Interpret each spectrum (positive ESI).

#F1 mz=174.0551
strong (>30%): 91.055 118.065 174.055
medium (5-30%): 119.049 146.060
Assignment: Composition C10H8NO2+; not identified further. (p = 1.00). Observed at 2.4 min.
Peak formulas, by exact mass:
  174.055 C10H8NO2+ (precursor)
  146.060 C9H8NO+ (loss of CO)
  119.049 C8H7O+ (loss of C2HNO)
  118.065 C8H8N+ (loss of C2O2)
  91.055 C7H7+ (loss of C3HNO2)

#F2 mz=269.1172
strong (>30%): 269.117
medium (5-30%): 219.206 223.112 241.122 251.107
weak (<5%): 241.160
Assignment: Composition C17H17O3+; not identified further. (p = 0.99). Observed at 2.1 min.
Peak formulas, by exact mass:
  269.117 C17H17O3+ (precursor)
  251.107 C17H15O2+ (loss of H2O)
  241.122 C16H17O2+ (loss of CO)
  223.112 C16H15O+ (loss of CH2O2)

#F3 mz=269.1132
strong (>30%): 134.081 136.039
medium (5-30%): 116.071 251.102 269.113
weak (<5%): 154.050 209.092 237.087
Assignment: C12H17N2O5+; most likely C12H16N2O5 as [M+H]+. No structure assigned. (p = 0.98). Observed at 2.2 min.
Possible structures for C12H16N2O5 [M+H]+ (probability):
  20% COC(=O)C(NC(=O)c1cccc(N)c1O)C(C)O (in silico)
  80% other
Peak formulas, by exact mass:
  269.113 C12H17N2O5+ (precursor)
  209.092 C10H13N2O3+ (loss of C2H4O2)
  154.050 C7H8NO3+
  136.039 C7H6NO2+
  134.081 C5H12NO3+
  116.071 C5H10NO2+

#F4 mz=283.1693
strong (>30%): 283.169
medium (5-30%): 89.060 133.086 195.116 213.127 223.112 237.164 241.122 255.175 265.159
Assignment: Composition C19H23O2+; not identified further. (p = 1.00). Observed at 2.1 min.
Peak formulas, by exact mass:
  283.169 C19H23O2+ (precursor)
  265.159 C19H21O+ (loss of H2O)
  255.175 C18H23O+ (loss of CO)
  241.122 C16H17O2+ (loss of C3H6)
  237.164 C18H21+ (loss of CH2O2)
  223.112 C16H15O+ (loss of C3H8O)
  213.127 C15H17O+ (loss of C4H6O)

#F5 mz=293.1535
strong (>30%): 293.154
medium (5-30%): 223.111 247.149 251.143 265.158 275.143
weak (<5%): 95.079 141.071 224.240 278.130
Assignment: Composition C20H21O2+; not identified further. (p = 0.98). Observed at 2.1 min.
Possible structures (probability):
  32% 2,8-dimethyl-2,3,4,8,9,10-hexahydrochrysene-1,7-dione, CC1CCc2c(ccc3c4c(ccc23)C(=O)C(C)CC4)C1=O as [M+H]+
  10% CC(C)=C1C=Cc2c(C)ccc3c2C1(O)C(O)=C(C(C)C)C3=O as [M+H-H2O]+
  58% other
Peak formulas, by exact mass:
  293.154 C20H21O2+ (precursor)
  278.130 C19H18O2+•
  275.143 C20H19O+ (loss of H2O)
  265.158 C19H21O+ (loss of CO)
  251.143 C18H19O+ (loss of C2H2O)
  247.149 C19H19+ (loss of CH2O2)
  223.111 C16H15O+ (loss of C4H6O)
  141.071 C11H9+

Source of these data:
Instrument: Q Exactive HF
Preparation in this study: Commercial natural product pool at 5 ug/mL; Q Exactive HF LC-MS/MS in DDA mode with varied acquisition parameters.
Material: commercial natural products pool
Dose: 5 ug/mL
Method: DDA, NCE 20
Study: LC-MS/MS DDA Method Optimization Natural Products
